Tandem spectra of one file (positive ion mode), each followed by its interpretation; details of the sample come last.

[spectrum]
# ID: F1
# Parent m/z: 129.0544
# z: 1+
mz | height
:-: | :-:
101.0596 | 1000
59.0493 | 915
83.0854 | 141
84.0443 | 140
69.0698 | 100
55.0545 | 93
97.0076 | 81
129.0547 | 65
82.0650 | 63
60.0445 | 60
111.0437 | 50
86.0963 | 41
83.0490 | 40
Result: Composition C6H9O3+; not identified further. tR 2.9 min.
Possible structures for C6H10O4 [M+H-H2O]+ (probability): Monomethyl glutaric acid, COC(=O)CCCC(=O)O: 16% | 2,2-Dimethylsuccinic acid, CC(C)(CC(=O)O)C(=O)O: 8% | adipic acid, O=C(O)CCCCC(=O)O: 5% | 2-Methylglutaric acid, CC(CCC(=O)O)C(=O)O: 4% | 2,3-dimethylsuccinic acid, CC(C(=O)O)C(C)C(=O)O: 3% | none of these: 64%
Peaks: 55.0545: C4H7+ loss of C2H2O3 | 59.0493: C3H7O+ loss of C3H2O2 | 83.0490: C5H7O+ loss of CH2O2 | 101.0596: C5H9O2+ loss of CO | 111.0437: C6H7O2+ loss of H2O | 129.0547: precursor

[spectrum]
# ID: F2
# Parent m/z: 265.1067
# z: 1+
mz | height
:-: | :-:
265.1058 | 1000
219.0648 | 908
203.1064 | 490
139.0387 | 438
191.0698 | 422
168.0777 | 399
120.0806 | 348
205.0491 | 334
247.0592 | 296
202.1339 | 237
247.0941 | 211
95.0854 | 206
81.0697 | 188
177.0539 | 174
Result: The ion is best explained as C14H17O5+. tR 2.9 min.
Peaks: 81.0697: C6H9+ loss of C8H8O5 | 95.0854: C7H11+ loss of C7H6O5 | 139.0387: C7H7O3+ loss of C7H10O2 | 168.0777: C9H12O3+• | 177.0539: C10H9O3+ loss of C4H8O2 | 191.0698: C11H11O3+ loss of C3H6O2 | 203.1064: C13H15O2+ loss of CH2O3 | 205.0491: C11H9O4+ loss of C3H8O | 219.0648: C12H11O4+ loss of C2H6O | 265.1058: precursor

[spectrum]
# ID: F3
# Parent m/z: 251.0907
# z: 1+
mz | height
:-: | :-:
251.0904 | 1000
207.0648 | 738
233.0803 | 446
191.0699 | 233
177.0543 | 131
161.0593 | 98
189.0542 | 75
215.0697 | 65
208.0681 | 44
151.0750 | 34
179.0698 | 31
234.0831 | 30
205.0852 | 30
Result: Likely formula C13H14O5 ([M+H]+, ion C13H15O5+). tR 2.9 min.
Peaks: 151.0750: C9H11O2+ loss of C4H4O3 | 161.0593: C10H9O2+ loss of C3H6O3 | 177.0543: C10H9O3+ loss of C3H6O2 | 179.0698: C10H11O3+ loss of C3H4O2 | 189.0542: C11H9O3+ loss of C2H6O2 | 191.0699: C11H11O3+ loss of C2H4O2 | 205.0852: C12H13O3+ loss of CH2O2 | 207.0648: C11H11O4+ loss of C2H4O | 215.0697: C13H11O3+ loss of 2 H2O | 233.0803: C13H13O4+ loss of H2O | 251.0904: precursor

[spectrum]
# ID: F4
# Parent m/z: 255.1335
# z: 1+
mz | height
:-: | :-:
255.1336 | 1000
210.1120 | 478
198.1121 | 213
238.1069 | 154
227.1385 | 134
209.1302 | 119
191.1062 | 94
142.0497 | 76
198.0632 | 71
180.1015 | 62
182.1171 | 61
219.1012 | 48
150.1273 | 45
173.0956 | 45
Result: Likely formula C12H18N2O4 ([M+H]+, ion C12H19N2O4+). tR 3.0 min.
Peaks: 142.0497: C6H8NO3+ loss of C6H11NO | 150.1273: C10H16N+ loss of C2H3NO4 | 180.1015: C10H14NO2+ loss of C2H5NO2 | 182.1171: C10H16NO2+ loss of C2H3NO2 | 198.0632: C8H10N2O4+• | 198.1121: C10H16NO3+ loss of C2H3NO | 210.1120: C11H16NO3+ loss of CH3NO | 227.1385: C11H19N2O3+ loss of CO | 238.1069: C12H16NO4+ loss of NH3 | 255.1336: precursor

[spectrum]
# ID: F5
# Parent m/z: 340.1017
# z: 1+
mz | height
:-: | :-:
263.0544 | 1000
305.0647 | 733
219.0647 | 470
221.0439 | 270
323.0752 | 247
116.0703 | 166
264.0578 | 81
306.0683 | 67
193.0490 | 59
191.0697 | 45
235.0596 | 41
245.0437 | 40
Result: Composition C15H18NO8+; not identified further. tR 3.0 min.
Peaks: 191.0697: C11H11O3+ loss of C4H7NO5 | 193.0490: C10H9O4+ loss of C5H9NO4 | 219.0647: C12H11O4+ loss of C3H7NO4 | 221.0439: C11H9O5+ loss of C4H9NO3 | 235.0596: C12H11O5+ loss of C3H7NO3 | 245.0437: C13H9O5+ loss of C2H9NO3 | 263.0544: C13H11O6+ loss of C2H7NO2 | 305.0647: C15H13O7+ loss of H2O + NH3 | 323.0752: C15H15O8+ loss of NH3

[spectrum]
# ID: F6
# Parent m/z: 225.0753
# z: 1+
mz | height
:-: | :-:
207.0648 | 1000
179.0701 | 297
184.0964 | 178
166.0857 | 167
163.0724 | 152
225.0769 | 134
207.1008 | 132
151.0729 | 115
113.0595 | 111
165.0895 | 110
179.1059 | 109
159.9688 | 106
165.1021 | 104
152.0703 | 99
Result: Likely formula C11H12O5 ([M+H]+, ion C11H13O5+). tR 3.0 min.
Peaks: 113.0595: C6H9O2+ loss of C5H4O3 | 179.0701: C10H11O3+ loss of CH2O2 | 207.0648: C11H11O4+ loss of H2O | 225.0769: precursor

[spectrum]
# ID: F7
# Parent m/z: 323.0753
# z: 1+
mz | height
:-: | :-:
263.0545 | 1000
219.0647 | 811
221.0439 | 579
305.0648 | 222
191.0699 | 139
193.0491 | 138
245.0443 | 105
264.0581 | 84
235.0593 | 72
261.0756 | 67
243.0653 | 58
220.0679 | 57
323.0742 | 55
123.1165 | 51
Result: Composition C15H15O8+; not identified further. tR 3.0 min.
Peaks: 191.0699: C11H11O3+ loss of C4H4O5 | 193.0491: C10H9O4+ loss of C5H6O4 | 219.0647: C12H11O4+ loss of C3H4O4 | 221.0439: C11H9O5+ loss of C4H6O3 | 235.0593: C12H11O5+ loss of C3H4O3 | 243.0653: C14H11O4+ loss of CH4O4 | 245.0443: C13H9O5+ loss of C2H6O3 | 261.0756: C14H13O5+ loss of CH2O3 | 263.0545: C13H11O6+ loss of C2H4O2 | 305.0648: C15H13O7+ loss of H2O | 323.0742: precursor

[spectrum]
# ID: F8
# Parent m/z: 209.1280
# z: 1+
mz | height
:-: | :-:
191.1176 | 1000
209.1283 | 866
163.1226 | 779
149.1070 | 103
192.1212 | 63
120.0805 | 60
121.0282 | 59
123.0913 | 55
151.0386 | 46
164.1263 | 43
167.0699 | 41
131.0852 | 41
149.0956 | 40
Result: Composition C11H17N2O2+; not identified further. tR 3.1 min.
Peaks: 120.0805: C8H10N+ loss of C3H7NO2 | 121.0282: C7H5O2+ loss of C4H12N2 | 123.0913: C7H11N2+ loss of C4H6O2 | 131.0852: C10H11+ loss of CH6N2O2 | 149.0956: C10H13O+ loss of CH4N2O | 149.1070: C9H13N2+ loss of C2H4O2 | 163.1226: C10H15N2+ loss of CH2O2 | 191.1176: C11H15N2O+ loss of H2O | 209.1283: precursor

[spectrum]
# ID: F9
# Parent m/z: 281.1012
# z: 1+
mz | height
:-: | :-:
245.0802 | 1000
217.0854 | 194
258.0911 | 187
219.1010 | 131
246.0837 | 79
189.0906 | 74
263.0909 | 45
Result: Likely formula C14H16O6 ([M+H]+, ion C14H17O6+). tR 3.1 min.
Peaks: 189.0906: C12H13O2+ loss of C2H4O4 | 217.0854: C13H13O3+ loss of CH2O2 + H2O | 219.1010: C13H15O3+ loss of CH2O3 | 245.0802: C14H13O4+ loss of 2 H2O | 263.0909: C14H15O5+ loss of H2O

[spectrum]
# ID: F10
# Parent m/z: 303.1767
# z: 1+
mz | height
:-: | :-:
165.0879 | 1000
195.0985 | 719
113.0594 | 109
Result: Composition C11H23N6O4+; not identified further. tR 3.1 min.
Peaks: 113.0594: C6H9O2+ loss of C5H14N6O2 | 165.0879: C6H9N6+ loss of C5H14O4

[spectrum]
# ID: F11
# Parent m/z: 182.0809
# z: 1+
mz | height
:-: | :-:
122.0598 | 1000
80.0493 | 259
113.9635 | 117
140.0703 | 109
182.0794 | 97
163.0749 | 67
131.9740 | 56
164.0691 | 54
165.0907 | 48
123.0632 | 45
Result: Likely formula C9H11NO3 ([M+H]+, ion C9H12NO3+). tR 3.1 min.
Peaks: 80.0493: C5H6N+ loss of C4H6O3 | 122.0598: C7H8NO+ loss of C2H4O2 | 140.0703: C7H10NO2+ loss of C2H2O | 182.0794: precursor

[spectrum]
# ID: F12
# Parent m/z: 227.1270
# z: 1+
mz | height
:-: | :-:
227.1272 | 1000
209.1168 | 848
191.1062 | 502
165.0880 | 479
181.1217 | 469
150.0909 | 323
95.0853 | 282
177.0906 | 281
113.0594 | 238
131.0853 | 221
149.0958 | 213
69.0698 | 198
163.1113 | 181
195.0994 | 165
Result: Likely formula C12H18O4 ([M+H]+, ion C12H19O4+). tR 3.1 min.
Peaks: 69.0698: C5H9+ loss of C7H10O4 | 95.0853: C7H11+ loss of C5H8O4 | 113.0594: C6H9O2+ loss of C6H10O2 | 131.0853: C10H11+ loss of C2H8O4 | 149.0958: C10H13O+ loss of C2H6O3 | 163.1113: C11H15O+ loss of CH2O2 + H2O | 177.0906: C11H13O2+ loss of CH6O2 | 181.1217: C11H17O2+ loss of CH2O2 | 191.1062: C12H15O2+ loss of 2 H2O | 209.1168: C12H17O3+ loss of H2O | 227.1272: precursor

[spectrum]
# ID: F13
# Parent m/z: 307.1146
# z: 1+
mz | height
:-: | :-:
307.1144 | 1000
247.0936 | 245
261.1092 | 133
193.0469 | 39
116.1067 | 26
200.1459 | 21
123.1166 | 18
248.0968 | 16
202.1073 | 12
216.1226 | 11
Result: Likely formula C14H20O6 ([M+Na]+, ion C14H20NaO6+). tR 3.1 min.
Peaks: 123.1166: C9H15+ loss of C5H5NaO6 | 193.0469: C8H10NaO4+ loss of C6H10O2 | 247.0936: C12H16NaO4+ loss of C2H4O2 | 261.1092: C13H18NaO4+ loss of CH2O2 | 307.1144: precursor

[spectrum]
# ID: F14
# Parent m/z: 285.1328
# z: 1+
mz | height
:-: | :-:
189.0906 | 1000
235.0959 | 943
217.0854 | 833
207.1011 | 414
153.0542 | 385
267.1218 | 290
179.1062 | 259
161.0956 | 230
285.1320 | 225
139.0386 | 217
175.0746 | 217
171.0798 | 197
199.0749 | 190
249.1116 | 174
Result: Likely formula C14H20O6 ([M+H]+, ion C14H21O6+). tR 3.1 min.
Peaks: 139.0386: C7H7O3+ loss of C7H14O3 | 153.0542: C8H9O3+ loss of C6H12O3 | 161.0956: C11H13O+ loss of C3H8O5 | 171.0798: C12H11O+ loss of C2H10O5 | 175.0746: C11H11O2+ loss of C3H10O4 | 179.1062: C11H15O2+ loss of C3H6O4 | 189.0906: C12H13O2+ loss of C2H8O4 | 199.0749: C13H11O2+ loss of CH10O4 | 207.1011: C12H15O3+ loss of C2H6O3 | 217.0854: C13H13O3+ loss of CH8O3 | 235.0959: C13H15O4+ loss of CH6O2 | 249.1116: C14H17O4+ loss of 2 H2O | 267.1218: C14H19O5+ loss of H2O | 285.1320: precursor

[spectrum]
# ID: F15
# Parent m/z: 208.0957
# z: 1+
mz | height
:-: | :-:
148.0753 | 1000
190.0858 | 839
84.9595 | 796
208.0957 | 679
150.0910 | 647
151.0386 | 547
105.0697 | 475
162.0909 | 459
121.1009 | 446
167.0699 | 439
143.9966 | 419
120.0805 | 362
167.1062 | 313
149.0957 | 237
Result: Composition C11H14NO3+; not identified further. tR 3.1 min.
Peaks: 105.0697: C8H9+ loss of C3H5NO3 | 120.0805: C8H10N+ loss of C3H4O3 | 148.0753: C9H10NO+ loss of C2H4O2 | 149.0957: C10H13O+ loss of CHNO2 | 150.0910: C9H12NO+ loss of C2H2O2 | 151.0386: C8H7O3+ loss of C3H7N | 162.0909: C10H12NO+ loss of CH2O2 | 167.0699: C9H11O3+ loss of C2H3N | 190.0858: C11H12NO2+ loss of H2O | 208.0957: precursor

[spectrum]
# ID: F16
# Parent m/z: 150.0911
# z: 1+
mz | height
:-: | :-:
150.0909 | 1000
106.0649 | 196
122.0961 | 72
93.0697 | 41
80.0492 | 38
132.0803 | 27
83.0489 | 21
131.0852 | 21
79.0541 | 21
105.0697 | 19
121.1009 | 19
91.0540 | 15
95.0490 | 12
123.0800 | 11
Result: Composition C9H12NO+; not identified further. tR 3.1 min.
Peaks: 79.0541: C6H7+ loss of C3H5NO | 80.0492: C5H6N+ loss of C4H6O | 83.0489: C5H7O+ loss of C4H5N | 91.0540: C7H7+ loss of C2H5NO | 93.0697: C7H9+ loss of C2H3NO | 95.0490: C6H7O+ loss of C3H5N | 105.0697: C8H9+ loss of CH3NO | 106.0649: C7H8N+ loss of C2H4O | 122.0961: C8H12N+ loss of CO | 123.0800: C8H11O+ loss of HCN | 132.0803: C9H10N+ loss of H2O | 150.0909: precursor

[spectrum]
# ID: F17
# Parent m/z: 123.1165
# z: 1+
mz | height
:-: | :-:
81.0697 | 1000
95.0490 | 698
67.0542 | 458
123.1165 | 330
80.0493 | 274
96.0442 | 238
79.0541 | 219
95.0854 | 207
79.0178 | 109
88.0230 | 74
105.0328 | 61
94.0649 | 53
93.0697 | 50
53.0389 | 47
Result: Composition C9H15+; not identified further. tR 3.2 min.
Peaks: 53.0389: C4H5+ loss of C5H10 | 67.0542: C5H7+ loss of C4H8 | 79.0541: C6H7+ loss of C3H8 | 81.0697: C6H9+ loss of C3H6 | 93.0697: C7H9+ loss of C2H6 | 95.0854: C7H11+ loss of C2H4 | 123.1165: precursor

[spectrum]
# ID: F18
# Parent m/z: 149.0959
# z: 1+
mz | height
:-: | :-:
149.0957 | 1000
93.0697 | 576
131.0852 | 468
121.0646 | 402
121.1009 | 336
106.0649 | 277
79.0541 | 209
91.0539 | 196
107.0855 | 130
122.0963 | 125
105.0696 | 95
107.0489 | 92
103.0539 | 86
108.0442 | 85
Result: Composition C10H13O+; not identified further. May be an in-source fragment of F15. tR 3.2 min.
Peaks: 79.0541: C6H7+ loss of C4H6O | 91.0539: C7H7+ loss of C3H6O | 93.0697: C7H9+ loss of C3H4O | 103.0539: C8H7+ loss of C2H6O | 105.0696: C8H9+ loss of C2H4O | 107.0489: C7H7O+ loss of C3H6 | 107.0855: C8H11+ loss of C2H2O | 121.0646: C8H9O+ loss of C2H4 | 131.0852: C10H11+ loss of H2O | 149.0957: precursor

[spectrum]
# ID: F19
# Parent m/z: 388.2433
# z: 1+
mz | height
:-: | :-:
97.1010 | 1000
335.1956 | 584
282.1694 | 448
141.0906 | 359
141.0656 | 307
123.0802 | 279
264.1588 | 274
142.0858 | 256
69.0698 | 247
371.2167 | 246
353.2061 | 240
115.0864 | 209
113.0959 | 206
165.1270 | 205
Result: Likely formula C18H30N2O6 ([M+NH4]+, ion C18H34N3O6+). tR 3.2 min.
Peaks: 69.0698: C5H9+ | 97.1010: C7H13+ | 113.0959: C7H13O+ | 115.0864: C5H11N2O+ | 123.0802: C8H11O+ | 141.0656: C6H9N2O2+ | 141.0906: C8H13O2+ | 142.0858: C7H12NO2+ | 165.1270: C11H17O+ | 264.1588: C15H22NO3+ loss of C3H12N2O3 | 282.1694: C15H24NO4+ loss of C3H10N2O2 | 335.1956: C18H27N2O4+ loss of 2 H2O + NH3 | 353.2061: C18H29N2O5+ loss of H2O + NH3 | 371.2167: C18H31N2O6+ loss of NH3

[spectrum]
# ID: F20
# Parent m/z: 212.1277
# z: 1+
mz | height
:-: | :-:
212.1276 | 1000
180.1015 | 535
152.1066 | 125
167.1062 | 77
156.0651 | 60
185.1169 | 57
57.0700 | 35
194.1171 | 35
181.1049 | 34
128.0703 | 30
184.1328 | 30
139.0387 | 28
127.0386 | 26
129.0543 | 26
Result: Likely formula C11H17NO3 ([M+H]+, ion C11H18NO3+). tR 3.2 min.
Peaks: 57.0700: C4H9+ loss of C7H9NO3 | 127.0386: C6H7O3+ loss of C5H11N | 128.0703: C6H10NO2+ loss of C5H8O | 129.0543: C6H9O3+ loss of C5H9N | 139.0387: C7H7O3+ loss of C4H11N | 152.1066: C9H14NO+ loss of C2H4O2 | 156.0651: C7H10NO3+ loss of C4H8 | 167.1062: C10H15O2+ loss of CH3NO | 180.1015: C10H14NO2+ loss of CH4O | 184.1328: C10H18NO2+ loss of CO | 185.1169: C10H17O3+ loss of HCN | 194.1171: C11H16NO2+ loss of H2O | 212.1276: precursor

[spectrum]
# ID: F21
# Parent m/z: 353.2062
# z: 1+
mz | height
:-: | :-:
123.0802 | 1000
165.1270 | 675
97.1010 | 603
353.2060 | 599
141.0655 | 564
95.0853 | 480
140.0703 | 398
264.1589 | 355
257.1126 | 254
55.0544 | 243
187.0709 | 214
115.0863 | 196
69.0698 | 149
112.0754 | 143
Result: Composition C18H29N2O5+; not identified further. tR 3.2 min.
Peaks: 55.0544: C4H7+ | 69.0698: C5H9+ | 95.0853: C7H11+ | 97.1010: C7H13+ | 112.0754: C6H10NO+ | 115.0863: C5H11N2O+ | 123.0802: C8H11O+ | 140.0703: C7H10NO2+ | 141.0655: C6H9N2O2+ | 165.1270: C11H17O+ loss of C7H12N2O4 | 187.0709: C7H11N2O4+ loss of C11H18O | 257.1126: C11H17N2O5+ loss of C7H12 | 264.1589: C15H22NO3+ loss of C3H7NO2 | 353.2060: precursor

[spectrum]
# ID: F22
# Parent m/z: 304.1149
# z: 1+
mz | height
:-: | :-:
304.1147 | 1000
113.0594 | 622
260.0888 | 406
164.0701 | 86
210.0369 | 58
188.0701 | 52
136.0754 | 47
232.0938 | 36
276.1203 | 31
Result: Likely formula C14H19NO5 ([M+Na]+, ion C14H19NNaO5+). tR 3.2 min.
Peaks: 113.0594: C6H9O2+ loss of C8H10NNaO3 | 136.0754: C8H10NO+ loss of C6H9NaO4 | 164.0701: C9H10NO2+ loss of C5H9NaO3 | 188.0701: C11H10NO2+ loss of C3H9NaO3 | 210.0369: C7H9NNaO5+ loss of C7H10 | 232.0938: C11H15NNaO3+ loss of C3H4O2 | 260.0888: C12H15NNaO4+ loss of C2H4O | 276.1203: C13H19NNaO4+ loss of CO | 304.1147: precursor

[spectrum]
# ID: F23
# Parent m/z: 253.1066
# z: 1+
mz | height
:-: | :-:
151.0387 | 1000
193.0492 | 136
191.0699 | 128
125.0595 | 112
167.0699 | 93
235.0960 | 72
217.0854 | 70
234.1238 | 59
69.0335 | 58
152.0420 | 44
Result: Likely formula C13H16O5 ([M+H]+, ion C13H17O5+). tR 3.2 min.
Peaks: 69.0335: C4H5O+ loss of C9H12O4 | 125.0595: C7H9O2+ loss of C6H8O3 | 151.0387: C8H7O3+ loss of C5H10O2 | 167.0699: C9H11O3+ loss of C4H6O2 | 191.0699: C11H11O3+ loss of C2H6O2 | 193.0492: C10H9O4+ loss of C3H8O | 217.0854: C13H13O3+ loss of 2 H2O | 235.0960: C13H15O4+ loss of H2O

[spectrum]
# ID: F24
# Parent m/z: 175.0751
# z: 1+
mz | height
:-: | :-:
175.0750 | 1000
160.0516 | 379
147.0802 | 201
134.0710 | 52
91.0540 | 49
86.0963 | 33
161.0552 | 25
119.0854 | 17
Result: Composition C11H11O2+; not identified further. tR 3.2 min.
Possible structures for C11H10O2 [M+H]+ (probability): 4-Methoxy-1-naphthol, COc1ccc(O)c2ccccc12: 20% | 8-Methoxynaphthalene-1-ol, COc1cccc2cccc(O)c12: 6% | 5-methoxynaphthalen-1-ol, COc1cccc2c(O)cccc12: 6% | none of these: 68%
Peaks: 91.0540: C7H7+ loss of C4H4O2 | 119.0854: C9H11+ loss of C2O2 | 147.0802: C10H11O+ loss of CO | 160.0516: C10H8O2+• | 175.0750: precursor

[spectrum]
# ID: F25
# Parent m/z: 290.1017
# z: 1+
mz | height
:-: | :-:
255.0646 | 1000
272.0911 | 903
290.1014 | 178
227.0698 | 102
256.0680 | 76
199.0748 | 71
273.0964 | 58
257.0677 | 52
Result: Composition C15H16NO5+; not identified further. tR 3.2 min.
Peaks: 199.0748: C13H11O2+ loss of C2H5NO3 | 227.0698: C14H11O3+ loss of CH5NO2 | 255.0646: C15H11O4+ loss of H2O + NH3 | 272.0911: C15H14NO4+ loss of H2O | 290.1014: precursor

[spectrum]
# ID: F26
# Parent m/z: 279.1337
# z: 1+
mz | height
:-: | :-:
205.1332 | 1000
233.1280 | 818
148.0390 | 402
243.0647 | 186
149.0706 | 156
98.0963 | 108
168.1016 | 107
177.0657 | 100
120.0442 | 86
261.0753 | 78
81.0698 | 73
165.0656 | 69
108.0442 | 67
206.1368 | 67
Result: Best ion formula, uncertain: C14H19N2O4+. tR 3.2 min.
Peaks: 81.0698: C6H9+ loss of C8H10N2O4 | 98.0963: C6H12N+ loss of C8H7NO4 | 108.0442: C6H6NO+ loss of C8H13NO3 | 120.0442: C7H6NO+ loss of C7H13NO3 | 148.0390: C8H6NO2+ loss of C6H13NO2 | 149.0706: C8H9N2O+ loss of C6H10O3 | 165.0656: C8H9N2O2+ loss of C6H10O2 | 168.1016: C9H14NO2+ loss of C5H5NO2 | 177.0657: C9H9N2O2+ loss of C5H10O2 | 205.1332: C12H17N2O+ loss of C2H2O3 | 233.1280: C13H17N2O2+ loss of CH2O2

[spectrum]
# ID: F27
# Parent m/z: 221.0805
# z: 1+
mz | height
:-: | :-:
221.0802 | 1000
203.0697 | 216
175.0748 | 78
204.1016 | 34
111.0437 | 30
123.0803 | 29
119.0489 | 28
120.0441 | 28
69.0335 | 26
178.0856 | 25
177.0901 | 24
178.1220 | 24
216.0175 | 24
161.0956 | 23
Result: Composition C12H13O4+; not identified further. tR 3.2 min.
Peaks: 69.0335: C4H5O+ loss of C8H8O3 | 111.0437: C6H7O2+ loss of C6H6O2 | 119.0489: C8H7O+ loss of C4H6O3 | 123.0803: C8H11O+ loss of C4H2O3 | 175.0748: C11H11O2+ loss of CH2O2 | 177.0901: C11H13O2+ loss of CO2 | 203.0697: C12H11O3+ loss of H2O | 221.0802: precursor

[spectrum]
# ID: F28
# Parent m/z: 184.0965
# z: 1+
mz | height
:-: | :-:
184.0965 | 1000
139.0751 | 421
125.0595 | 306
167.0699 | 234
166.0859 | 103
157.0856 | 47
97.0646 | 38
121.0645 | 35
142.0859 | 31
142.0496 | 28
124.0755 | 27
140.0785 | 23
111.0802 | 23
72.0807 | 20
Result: Composition C9H14NO3+; not identified further. tR 3.3 min.
Peaks: 72.0807: C4H10N+ loss of C5H4O3 | 97.0646: C6H9O+ loss of C3H5NO2 | 111.0802: C7H11O+ loss of C2H3NO2 | 121.0645: C8H9O+ loss of CH5NO2 | 124.0755: C7H10NO+ loss of C2H4O2 | 125.0595: C7H9O2+ loss of C2H5NO | 139.0751: C8H11O2+ loss of CH3NO | 142.0496: C6H8NO3+ loss of C3H6 | 142.0859: C7H12NO2+ loss of C2H2O | 157.0856: C8H13O3+ loss of HCN | 166.0859: C9H12NO2+ loss of H2O | 167.0699: C9H11O3+ loss of NH3 | 184.0965: precursor

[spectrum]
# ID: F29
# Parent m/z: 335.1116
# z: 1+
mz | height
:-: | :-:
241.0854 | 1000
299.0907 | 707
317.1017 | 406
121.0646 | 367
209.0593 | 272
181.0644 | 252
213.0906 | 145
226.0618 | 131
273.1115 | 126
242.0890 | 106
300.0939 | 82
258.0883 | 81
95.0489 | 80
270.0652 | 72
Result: Likely formula C17H18O7 ([M+H]+, ion C17H19O7+). tR 3.3 min.
Peaks: 95.0489: C6H7O+ | 121.0646: C8H9O+ | 181.0644: C13H9O+ loss of C4H10O6 | 209.0593: C14H9O2+ loss of C3H10O5 | 213.0906: C14H13O2+ loss of C3H6O5 | 226.0618: C14H10O3+• | 241.0854: C15H13O3+ loss of C2H6O4 | 273.1115: C16H17O4+ loss of CH2O3 | 299.0907: C17H15O5+ loss of 2 H2O | 317.1017: C17H17O6+ loss of H2O

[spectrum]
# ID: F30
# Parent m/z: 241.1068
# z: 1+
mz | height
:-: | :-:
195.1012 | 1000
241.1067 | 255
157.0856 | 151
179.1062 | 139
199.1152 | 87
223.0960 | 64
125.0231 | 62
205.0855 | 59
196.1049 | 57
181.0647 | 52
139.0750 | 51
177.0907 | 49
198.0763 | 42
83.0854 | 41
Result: Likely formula C12H16O5 ([M+H]+, ion C12H17O5+). tR 3.3 min.
Peaks: 83.0854: C6H11+ loss of C6H6O5 | 125.0231: C6H5O3+ loss of C6H12O2 | 139.0750: C8H11O2+ loss of C4H6O3 | 157.0856: C8H13O3+ loss of C4H4O2 | 177.0907: C11H13O2+ loss of CH2O2 + H2O | 179.1062: C11H15O2+ loss of CH2O3 | 195.1012: C11H15O3+ loss of CH2O2 | 205.0855: C12H13O3+ loss of 2 H2O | 223.0960: C12H15O4+ loss of H2O | 241.1067: precursor

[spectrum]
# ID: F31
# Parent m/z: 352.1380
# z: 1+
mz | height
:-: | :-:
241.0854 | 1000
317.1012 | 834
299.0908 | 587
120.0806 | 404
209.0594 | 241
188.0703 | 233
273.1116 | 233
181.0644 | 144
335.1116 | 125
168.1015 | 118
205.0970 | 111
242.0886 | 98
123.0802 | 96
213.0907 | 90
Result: Composition C17H22NO7+; not identified further. tR 3.3 min.
Peaks: 123.0802: C8H11O+ | 168.1015: C9H14NO2+ loss of C8H8O5 | 181.0644: C13H9O+ loss of C4H13NO6 | 188.0703: C11H10NO2+ loss of C6H12O5 | 209.0594: C14H9O2+ loss of C3H13NO5 | 213.0907: C14H13O2+ loss of C3H9NO5 | 241.0854: C15H13O3+ loss of C2H9NO4 | 273.1116: C16H17O4+ loss of CH5NO3 | 299.0908: C17H15O5+ loss of 2 H2O + NH3 | 317.1012: C17H17O6+ loss of H2O + NH3 | 335.1116: C17H19O7+ loss of NH3

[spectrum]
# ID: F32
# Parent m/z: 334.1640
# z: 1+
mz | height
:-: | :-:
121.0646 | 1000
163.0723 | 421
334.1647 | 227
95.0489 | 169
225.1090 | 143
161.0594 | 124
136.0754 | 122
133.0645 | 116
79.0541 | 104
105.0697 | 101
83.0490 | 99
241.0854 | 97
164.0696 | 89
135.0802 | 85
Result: Likely formula C18H23NO5 ([M+H]+, ion C18H24NO5+). tR 3.3 min.
Peaks: 79.0541: C6H7+ | 83.0490: C5H7O+ | 95.0489: C6H7O+ | 105.0697: C8H9+ | 121.0646: C8H9O+ | 133.0645: C9H9O+ | 135.0802: C9H11O+ loss of C9H13NO4 | 136.0754: C8H10NO+ loss of C10H14O4 | 161.0594: C10H9O2+ loss of C8H15NO3 | 164.0696: C9H10NO2+ loss of C9H14O3 | 241.0854: C15H13O3+ loss of C3H11NO2 | 334.1647: precursor

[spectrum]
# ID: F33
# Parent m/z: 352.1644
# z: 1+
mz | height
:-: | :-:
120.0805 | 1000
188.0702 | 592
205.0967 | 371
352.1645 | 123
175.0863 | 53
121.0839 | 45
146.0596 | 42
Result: Neutral formula C20H21N3O3 ([M+H]+); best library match H-phe-trp-oh, SMILES NC(Cc1ccccc1)C(=O)NC(Cc1c[nH]c2ccccc12)C(=O)O. tR 3.3 min.
Peaks: 120.0805: C8H10N+ phenylalanine immonium | 146.0596: C9H8NO+ | 175.0863: C10H11N2O+ loss of C10H11NO2 | 188.0702: C11H10NO2+ loss of C9H12N2O | 205.0967: C11H13N2O2+ loss of C9H9NO | 352.1645: precursor

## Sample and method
Organism or sample type: Alternaria
Acquired on: Q Exactive
Extract: ethyl acetate
Method: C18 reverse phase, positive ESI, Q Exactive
Material: fungal culture extract
Time: 3 weeks
Project: Chemical and Genetic Fungal Diversity
Tags: LCMS, ALTERNARIA
